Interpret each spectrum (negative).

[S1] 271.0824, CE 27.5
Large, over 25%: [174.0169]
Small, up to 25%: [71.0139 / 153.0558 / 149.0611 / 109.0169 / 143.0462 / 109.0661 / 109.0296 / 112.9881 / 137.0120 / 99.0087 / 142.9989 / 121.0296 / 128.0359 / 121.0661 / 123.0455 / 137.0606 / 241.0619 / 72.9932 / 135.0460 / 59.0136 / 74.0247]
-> Best ion formula, uncertain: C12H15O7-.
Peaks:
  m/z 59.0136 C2H3O2-
  m/z 71.0139 C3H3O2-
  m/z 72.9932 C2HO3-
  m/z 99.0087 C4H3O3-
  m/z 109.0296 C6H5O2-
  m/z 109.0661 C7H9O-
  m/z 112.9881 C4HO4-
  m/z 121.0296 C7H5O2-
  m/z 121.0661 C8H9O-
  m/z 123.0455 C7H7O2-
  m/z 135.0460 C8H7O2-
  m/z 137.0606 C8H9O2-
  m/z 142.9989 C5H3O5-
  m/z 149.0611 C9H9O2-
  m/z 153.0558 C8H9O3-
  m/z 174.0169 C6H6O6-•

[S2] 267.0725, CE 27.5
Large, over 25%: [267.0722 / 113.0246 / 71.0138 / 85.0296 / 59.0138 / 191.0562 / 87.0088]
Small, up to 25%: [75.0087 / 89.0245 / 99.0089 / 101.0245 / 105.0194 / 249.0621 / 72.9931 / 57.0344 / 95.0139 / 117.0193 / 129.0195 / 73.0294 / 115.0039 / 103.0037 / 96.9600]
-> C9H15O9-; most likely C9H16O9 as [M-H]-. No structure assigned.
Peaks:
  m/z 57.0344 C3H5O-
  m/z 59.0138 C2H3O2-
  m/z 71.0138 C3H3O2-
  m/z 72.9931 C2HO3-
  m/z 73.0294 C3H5O2-
  m/z 75.0087 C2H3O3-
  m/z 85.0296 C4H5O2-
  m/z 87.0088 C3H3O3-
  m/z 89.0245 C3H5O3-
  m/z 95.0139 C5H3O2-
  m/z 99.0089 C4H3O3-
  m/z 101.0245 C4H5O3-
  m/z 103.0037 C3H3O4-
  m/z 105.0194 C3H5O4-
  m/z 113.0246 C5H5O3-
  m/z 115.0039 C4H3O4-
  m/z 117.0193 C4H5O4-
  m/z 129.0195 C5H5O4-
  m/z 191.0562 C7H11O6- (loss of C2H4O3)
  m/z 249.0621 C9H13O8- (loss of H2O)
  m/z 267.0722 C9H15O9- precursor

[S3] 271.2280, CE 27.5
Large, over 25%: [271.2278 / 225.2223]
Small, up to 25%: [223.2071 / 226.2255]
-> The ion is C16H31O3-. Class: Fatty Acyls.
Peaks:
  m/z 223.2071 C15H27O- (loss of CH4O2)
  m/z 225.2223 C15H29O- (loss of CH2O2)
  m/z 271.2278 C16H31O3- precursor

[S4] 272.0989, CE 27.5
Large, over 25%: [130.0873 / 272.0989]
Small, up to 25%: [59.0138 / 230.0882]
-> Formula only (level 4): ion C8H18NO9-; adduct uncertain.
Peaks:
  m/z 59.0138 C2H3O2-
  m/z 130.0873 C6H12NO2-
  m/z 230.0882 C6H16NO8- (loss of C2H2O)
  m/z 272.0989 C8H18NO9- precursor

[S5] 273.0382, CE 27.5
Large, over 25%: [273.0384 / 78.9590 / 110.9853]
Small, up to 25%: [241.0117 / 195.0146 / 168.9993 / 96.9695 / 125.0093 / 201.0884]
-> C7H14O9P-; most likely C7H15O9P as [M-H]-. No structure assigned.
Possible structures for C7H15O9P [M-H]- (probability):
  0.47 COP(=O)(O)OC1C(O)C(O)C(O)C(O)C1O
  0.13 COP(=O)(O)OC1OC(CO)C(O)C(O)C1O
  0.04 COP(=O)(O)OCC1OC(O)C(O)C(O)C1O
  0.36 none of these
Peaks:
  m/z 78.9590 O3P-
  m/z 96.9695 H2O4P-
  m/z 110.9853 CH4O4P-
  m/z 125.0093 C2H5O6-
  m/z 241.0117 C6H10O8P- (loss of CH4O)
  m/z 273.0384 C7H14O9P- precursor

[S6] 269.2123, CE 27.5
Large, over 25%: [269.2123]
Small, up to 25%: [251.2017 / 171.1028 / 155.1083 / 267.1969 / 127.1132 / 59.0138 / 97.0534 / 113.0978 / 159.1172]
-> C16H29O3-; most likely C16H30O3 as [M-H]-. No structure assigned. Class: Fatty Acyls.
Possible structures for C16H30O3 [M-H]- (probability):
  0.10 8-(3-hexyloxiran-2-yl)octanoic acid, CCCCCCC1OC1CCCCCCCC(=O)O (in silico)
  0.90 none of these
Peaks:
  m/z 59.0138 C2H3O2-
  m/z 113.0978 C7H13O-
  m/z 127.1132 C8H15O-
  m/z 155.1083 C9H15O2-
  m/z 171.1028 C9H15O3- (loss of C7H14)
  m/z 251.2017 C16H27O2- (loss of H2O)
  m/z 269.2123 C16H29O3- precursor

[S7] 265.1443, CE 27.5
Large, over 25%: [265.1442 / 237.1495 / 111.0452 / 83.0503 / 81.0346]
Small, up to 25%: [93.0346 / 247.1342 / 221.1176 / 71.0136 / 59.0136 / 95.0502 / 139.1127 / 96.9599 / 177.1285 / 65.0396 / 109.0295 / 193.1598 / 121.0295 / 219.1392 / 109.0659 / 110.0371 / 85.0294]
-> The ion is C15H21O4-.
Peaks:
  m/z 59.0136 C2H3O2-
  m/z 65.0396 C5H5-
  m/z 71.0136 C3H3O2-
  m/z 81.0346 C5H5O-
  m/z 83.0503 C5H7O-
  m/z 85.0294 C4H5O2-
  m/z 93.0346 C6H5O-
  m/z 95.0502 C6H7O-
  m/z 109.0295 C6H5O2-
  m/z 109.0659 C7H9O-
  m/z 111.0452 C6H7O2-
  m/z 121.0295 C7H5O2-
  m/z 139.1127 C9H15O-
  m/z 177.1285 C12H17O- (loss of C3H4O3)
  m/z 193.1598 C13H21O- (loss of C2O3)
  m/z 219.1392 C14H19O2- (loss of CH2O2)
  m/z 237.1495 C14H21O3- (loss of CO)
  m/z 247.1342 C15H19O3- (loss of H2O)
  m/z 265.1442 C15H21O4- precursor

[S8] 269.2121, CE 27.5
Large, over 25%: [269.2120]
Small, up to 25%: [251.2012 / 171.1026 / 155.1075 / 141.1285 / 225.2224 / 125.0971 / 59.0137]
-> C16H29O3-; most likely C16H30O3 as [M-H]-. No structure assigned. Class: Fatty Acyls.
Possible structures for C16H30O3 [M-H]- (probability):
  0.10 8-(3-hexyloxiran-2-yl)octanoic acid, CCCCCCC1OC1CCCCCCCC(=O)O (in silico)
  0.90 none of these
Peaks:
  m/z 59.0137 C2H3O2-
  m/z 125.0971 C8H13O-
  m/z 141.1285 C9H17O-
  m/z 155.1075 C9H15O2-
  m/z 171.1026 C9H15O3- (loss of C7H14)
  m/z 225.2224 C15H29O- (loss of CO2)
  m/z 251.2012 C16H27O2- (loss of H2O)
  m/z 269.2120 C16H29O3- precursor

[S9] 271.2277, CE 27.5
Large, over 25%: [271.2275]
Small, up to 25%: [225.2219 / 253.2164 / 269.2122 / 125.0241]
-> The ion is C16H31O3-. Class: Fatty Acyls.
Peaks:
  m/z 225.2219 C15H29O- (loss of CH2O2)
  m/z 271.2275 C16H31O3- precursor

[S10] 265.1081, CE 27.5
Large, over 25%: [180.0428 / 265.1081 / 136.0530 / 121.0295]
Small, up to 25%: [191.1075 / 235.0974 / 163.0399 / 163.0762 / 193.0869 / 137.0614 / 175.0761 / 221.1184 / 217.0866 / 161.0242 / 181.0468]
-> C14H17O5-; most likely C14H18O5 as [M-H]-. No structure assigned.
Peaks:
  m/z 121.0295 C7H5O2-
  m/z 136.0530 C8H8O2-•
  m/z 137.0614 C8H9O2-
  m/z 163.0399 C9H7O3-
  m/z 163.0762 C10H11O2-
  m/z 175.0761 C11H11O2- (loss of C3H6O3)
  m/z 180.0428 C9H8O4-•
  m/z 191.1075 C12H15O2- (loss of C2H2O3)
  m/z 193.0869 C11H13O3- (loss of C3H4O2)
  m/z 235.0974 C13H15O4- (loss of CH2O)
  m/z 265.1081 C14H17O5- precursor

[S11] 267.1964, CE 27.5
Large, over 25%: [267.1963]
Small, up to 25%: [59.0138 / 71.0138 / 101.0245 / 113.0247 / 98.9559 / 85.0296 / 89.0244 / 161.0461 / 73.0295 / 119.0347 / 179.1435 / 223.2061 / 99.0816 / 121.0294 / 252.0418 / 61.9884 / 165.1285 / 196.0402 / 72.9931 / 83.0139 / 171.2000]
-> The ion is C16H27O3-.
Peaks:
  m/z 59.0138 C2H3O2-
  m/z 71.0138 C3H3O2-
  m/z 72.9931 C2HO3-
  m/z 73.0295 C3H5O2-
  m/z 83.0139 C4H3O2-
  m/z 85.0296 C4H5O2-
  m/z 89.0244 C3H5O3-
  m/z 99.0816 C6H11O-
  m/z 101.0245 C4H5O3-
  m/z 113.0247 C5H5O3-
  m/z 121.0294 C7H5O2-
  m/z 165.1285 C11H17O-
  m/z 179.1435 C12H19O- (loss of C4H8O2)
  m/z 267.1963 C16H27O3- precursor

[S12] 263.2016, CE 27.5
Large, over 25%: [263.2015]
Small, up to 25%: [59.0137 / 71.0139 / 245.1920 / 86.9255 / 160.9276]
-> C17H27O2-; most likely C17H28O2 as [M-H]-. No structure assigned.
Possible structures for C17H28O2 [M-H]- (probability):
  0.28 5,9,13-trimethyltetradeca-4,8,12-trienoic acid, CC(C)=CCCC(C)=CCCC(C)=CCCC(=O)O
  0.05 3-ethenyl-3,7,11-trimethyldodeca-6,10-dienoic acid, C=CC(C)(CCC=C(C)CCC=C(C)C)CC(=O)O
  0.67 none of these
Peaks:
  m/z 59.0137 C2H3O2-
  m/z 71.0139 C3H3O2-
  m/z 245.1920 C17H25O- (loss of H2O)
  m/z 263.2015 C17H27O2- precursor

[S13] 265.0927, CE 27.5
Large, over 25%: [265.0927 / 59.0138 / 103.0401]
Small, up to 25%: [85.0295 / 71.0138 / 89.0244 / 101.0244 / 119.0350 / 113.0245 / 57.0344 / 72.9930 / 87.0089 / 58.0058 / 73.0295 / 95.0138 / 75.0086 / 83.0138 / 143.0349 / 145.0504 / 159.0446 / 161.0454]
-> C10H17O8-; most likely C10H18O8 as [M-H]-. No structure assigned. Class: Organooxygen compounds.
Possible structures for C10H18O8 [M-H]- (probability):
  0.23 CC(C)(OC1OC(CO)C(O)C(O)C1O)C(=O)O
  0.77 none of these
Peaks:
  m/z 57.0344 C3H5O-
  m/z 59.0138 C2H3O2-
  m/z 71.0138 C3H3O2-
  m/z 72.9930 C2HO3-
  m/z 73.0295 C3H5O2-
  m/z 75.0086 C2H3O3-
  m/z 85.0295 C4H5O2-
  m/z 87.0089 C3H3O3-
  m/z 89.0244 C3H5O3-
  m/z 95.0138 C5H3O2-
  m/z 101.0244 C4H5O3-
  m/z 103.0401 C4H7O3-
  m/z 113.0245 C5H5O3-
  m/z 119.0350 C4H7O4-
  m/z 265.0927 C10H17O8- precursor

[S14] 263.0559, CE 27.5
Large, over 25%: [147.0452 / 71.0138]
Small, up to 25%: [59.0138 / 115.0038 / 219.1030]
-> C13H11O6-; most likely C13H12O6 as [M-H]-. No structure assigned. Class: Cinnamic acids and derivatives.
Possible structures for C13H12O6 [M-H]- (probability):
  0.19 2-[(E)-3-phenylprop-2-enoyl]oxybutanedioic acid, O=C(O)CC(OC(=O)C=Cc1ccccc1)C(=O)O (in silico)
  0.81 none of these
Peaks:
  m/z 59.0138 C2H3O2-
  m/z 71.0138 C3H3O2-
  m/z 115.0038 C4H3O4-
  m/z 147.0452 C9H7O2-

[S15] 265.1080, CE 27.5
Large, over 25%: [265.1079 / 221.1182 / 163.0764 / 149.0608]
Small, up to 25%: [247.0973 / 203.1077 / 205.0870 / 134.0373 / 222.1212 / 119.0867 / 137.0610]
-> C14H17O5-; most likely C14H18O5 as [M-H]-. No structure assigned.
Possible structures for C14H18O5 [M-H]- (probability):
  0.29 CC(C)(O)C1Cc2c(ccc(CCC(=O)O)c2O)O1
  0.08 CC(C)(O)C1Cc2ccc(CCC(=O)O)c(O)c2O1
  0.05 CC(C)(O)C1Cc2cc(CCC(=O)O)c(O)cc2O1 (in silico)
  0.04 CC1(C)Oc2cc(O)c(CCC(=O)O)cc2CC1O
  0.04 CC(C)(O)C1Cc2c(O)ccc(CCC(=O)O)c2O1 (in silico)
  0.50 none of these
Peaks:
  m/z 149.0608 C9H9O2-
  m/z 163.0764 C10H11O2-
  m/z 203.1077 C13H15O2- (loss of CH2O3)
  m/z 205.0870 C12H13O3- (loss of C2H4O2)
  m/z 221.1182 C13H17O3- (loss of CO2)
  m/z 247.0973 C14H15O4- (loss of H2O)
  m/z 265.1079 C14H17O5- precursor

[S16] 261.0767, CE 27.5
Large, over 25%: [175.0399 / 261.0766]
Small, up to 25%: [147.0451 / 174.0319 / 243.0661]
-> The ion is C14H13O5-. Class: Coumarins and derivatives.
Peaks:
  m/z 147.0451 C9H7O2-
  m/z 175.0399 C10H7O3- (loss of C4H6O2)
  m/z 261.0766 C14H13O5- precursor

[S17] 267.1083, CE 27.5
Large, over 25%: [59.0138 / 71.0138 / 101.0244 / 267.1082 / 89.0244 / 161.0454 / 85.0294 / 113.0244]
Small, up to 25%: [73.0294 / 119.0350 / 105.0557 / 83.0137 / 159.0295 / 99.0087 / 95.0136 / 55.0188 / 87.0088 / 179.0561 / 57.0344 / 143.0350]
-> The ion is C10H19O8-.
Peaks:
  m/z 55.0188 C3H3O-
  m/z 59.0138 C2H3O2-
  m/z 71.0138 C3H3O2-
  m/z 73.0294 C3H5O2-
  m/z 83.0137 C4H3O2-
  m/z 85.0294 C4H5O2-
  m/z 87.0088 C3H3O3-
  m/z 89.0244 C3H5O3-
  m/z 95.0136 C5H3O2-
  m/z 99.0087 C4H3O3-
  m/z 101.0244 C4H5O3-
  m/z 105.0557 C4H9O3-
  m/z 113.0244 C5H5O3-
  m/z 119.0350 C4H7O4-
  m/z 161.0454 C6H9O5-
  m/z 179.0561 C6H11O6- (loss of C4H8O2)
  m/z 267.1082 C10H19O8- precursor

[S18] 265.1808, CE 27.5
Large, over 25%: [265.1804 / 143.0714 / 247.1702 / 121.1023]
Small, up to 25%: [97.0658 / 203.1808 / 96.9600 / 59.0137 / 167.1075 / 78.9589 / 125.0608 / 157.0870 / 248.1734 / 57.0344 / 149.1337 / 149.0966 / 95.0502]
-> The ion is C16H25O3-. Class: Fatty Acyls.
Peaks:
  m/z 59.0137 C2H3O2-
  m/z 97.0658 C6H9O-
  m/z 121.1023 C9H13-
  m/z 125.0608 C7H9O2-
  m/z 143.0714 C7H11O3-
  m/z 157.0870 C8H13O3-
  m/z 167.1075 C10H15O2- (loss of C6H10O)
  m/z 203.1808 C15H23- (loss of CH2O3)
  m/z 247.1702 C16H23O2- (loss of H2O)
  m/z 265.1804 C16H25O3- precursor

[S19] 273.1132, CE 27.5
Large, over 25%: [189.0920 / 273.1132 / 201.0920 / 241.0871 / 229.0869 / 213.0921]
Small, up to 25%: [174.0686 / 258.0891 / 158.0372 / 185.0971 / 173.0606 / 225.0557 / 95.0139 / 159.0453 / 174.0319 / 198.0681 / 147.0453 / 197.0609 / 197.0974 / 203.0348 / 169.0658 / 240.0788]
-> The ion is C16H17O4-.
Peaks:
  m/z 95.0139 C5H3O2-
  m/z 147.0453 C9H7O2-
  m/z 158.0372 C10H6O2-•
  m/z 159.0453 C10H7O2-
  m/z 169.0658 C12H9O-
  m/z 173.0606 C11H9O2-
  m/z 174.0686 C11H10O2-•
  m/z 185.0971 C13H13O- (loss of C3H4O3)
  m/z 189.0920 C12H13O2- (loss of C4H4O2)
  m/z 197.0609 C13H9O2- (loss of C3H8O2)
  m/z 197.0974 C14H13O- (loss of C2H4O3)
  m/z 201.0920 C13H13O2- (loss of C3H4O2)
  m/z 203.0348 C11H7O4- (loss of C5H10)
  m/z 213.0921 C14H13O2- (loss of C2H4O2)
  m/z 225.0557 C14H9O3- (loss of C2H8O)
  m/z 229.0869 C14H13O3- (loss of C2H4O)
  m/z 241.0871 C15H13O3- (loss of CH4O)
  m/z 273.1132 C16H17O4- precursor

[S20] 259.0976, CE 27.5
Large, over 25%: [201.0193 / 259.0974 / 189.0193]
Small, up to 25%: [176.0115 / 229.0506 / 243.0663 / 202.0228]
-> C15H15O4-; most likely C15H16O4 as [M-H]-. No structure assigned. Class: Coumarins and derivatives.
Peaks:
  m/z 229.0506 C13H9O4- (loss of C2H6)
  m/z 243.0663 C14H11O4- (loss of CH4)
  m/z 259.0974 C15H15O4- precursor

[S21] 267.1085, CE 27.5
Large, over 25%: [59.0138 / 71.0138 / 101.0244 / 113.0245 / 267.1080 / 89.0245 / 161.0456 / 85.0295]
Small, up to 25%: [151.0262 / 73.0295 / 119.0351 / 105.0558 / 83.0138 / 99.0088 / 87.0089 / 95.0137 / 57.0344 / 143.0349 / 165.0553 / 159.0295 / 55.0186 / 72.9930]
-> The ion is C10H19O8-.
Peaks:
  m/z 55.0186 C3H3O-
  m/z 57.0344 C3H5O-
  m/z 59.0138 C2H3O2-
  m/z 71.0138 C3H3O2-
  m/z 72.9930 C2HO3-
  m/z 73.0295 C3H5O2-
  m/z 83.0138 C4H3O2-
  m/z 85.0295 C4H5O2-
  m/z 87.0089 C3H3O3-
  m/z 89.0245 C3H5O3-
  m/z 95.0137 C5H3O2-
  m/z 99.0088 C4H3O3-
  m/z 101.0244 C4H5O3-
  m/z 105.0558 C4H9O3-
  m/z 113.0245 C5H5O3-
  m/z 119.0351 C4H7O4-
  m/z 143.0349 C6H7O4-
  m/z 161.0456 C6H9O5-
  m/z 165.0553 C9H9O3-
  m/z 267.1080 C10H19O8- precursor

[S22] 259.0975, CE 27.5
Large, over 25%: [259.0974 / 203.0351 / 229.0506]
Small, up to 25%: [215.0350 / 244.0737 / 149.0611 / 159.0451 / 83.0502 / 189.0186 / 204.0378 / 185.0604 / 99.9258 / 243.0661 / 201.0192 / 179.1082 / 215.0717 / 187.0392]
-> C15H15O4-; most likely C15H16O4 as [M-H]-. No structure assigned.
Possible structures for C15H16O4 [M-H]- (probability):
  0.08 COc1cc2c(c3oc(=O)ccc13)CC(C)C(C)O2
  0.03 5-hydroxy-7-methoxy-6-(3-methylbut-2-enyl)chromen-2-one, COc1cc2oc(=O)ccc2c(O)c1CC=C(C)C
  0.89 none of these
Peaks:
  m/z 83.0502 C5H7O-
  m/z 149.0611 C9H9O2-
  m/z 159.0451 C10H7O2-
  m/z 185.0604 C12H9O2- (loss of C3H6O2)
  m/z 203.0351 C11H7O4- (loss of C4H8)
  m/z 215.0350 C12H7O4- (loss of C3H8)
  m/z 215.0717 C13H11O3- (loss of C2H4O)
  m/z 229.0506 C13H9O4- (loss of C2H6)
  m/z 243.0661 C14H11O4- (loss of CH4)
  m/z 259.0974 C15H15O4- precursor

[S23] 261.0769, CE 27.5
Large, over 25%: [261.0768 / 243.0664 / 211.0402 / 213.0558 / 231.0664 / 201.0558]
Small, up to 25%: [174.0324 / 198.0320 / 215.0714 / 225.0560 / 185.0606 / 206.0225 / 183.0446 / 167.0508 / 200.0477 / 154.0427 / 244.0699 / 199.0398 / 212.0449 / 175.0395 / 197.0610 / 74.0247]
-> The ion is C14H13O5-.
Peaks:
  m/z 167.0508 C12H7O- (loss of C2H6O4)
  m/z 174.0324 C10H6O3-•
  m/z 183.0446 C12H7O2- (loss of C2H6O3)
  m/z 185.0606 C12H9O2- (loss of C2H4O3)
  m/z 199.0398 C12H7O3- (loss of C2H6O2)
  m/z 201.0558 C12H9O3- (loss of C2H4O2)
  m/z 211.0402 C13H7O3- (loss of CH6O2)
  m/z 213.0558 C13H9O3- (loss of CH4O2)
  m/z 215.0714 C13H11O3- (loss of CH2O2)
  m/z 225.0560 C14H9O3- (loss of 2 H2O)
  m/z 231.0664 C13H11O4- (loss of CH2O)
  m/z 243.0664 C14H11O4- (loss of H2O)
  m/z 261.0768 C14H13O5- precursor

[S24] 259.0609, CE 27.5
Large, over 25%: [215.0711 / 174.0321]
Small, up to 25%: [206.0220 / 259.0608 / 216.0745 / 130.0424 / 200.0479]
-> C14H11O5-; most likely C14H12O5 as [M-H]-. No structure assigned.
Peaks:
  m/z 174.0321 C10H6O3-•
  m/z 206.0220 C10H6O5-•
  m/z 215.0711 C13H11O3- (loss of CO2)
  m/z 259.0608 C14H11O5- precursor

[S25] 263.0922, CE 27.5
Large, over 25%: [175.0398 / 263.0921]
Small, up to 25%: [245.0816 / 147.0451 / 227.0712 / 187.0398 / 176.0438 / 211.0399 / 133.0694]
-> Level 2: Peusedanol | C14H16O5 | [M-H]- | c1(CC(O)C(C)(C)O)cc2ccc(=O)oc2cc1O. (Coumarins and derivatives).
Peaks:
  m/z 147.0451 C9H7O2-
  m/z 175.0398 C10H7O3- (loss of C4H8O2)
  m/z 187.0398 C11H7O3- (loss of C3H8O2)
  m/z 211.0399 C13H7O3- (loss of CH8O2)
  m/z 227.0712 C14H11O3- (loss of 2 H2O)
  m/z 245.0816 C14H13O4- (loss of H2O)
  m/z 263.0921 C14H15O5- precursor

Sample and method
Species named by the depositors: Ficus carica
Acquired on: Q Exactive
Project: Reference metabolome of Ficus carica, several tissues, redundant spectra removed
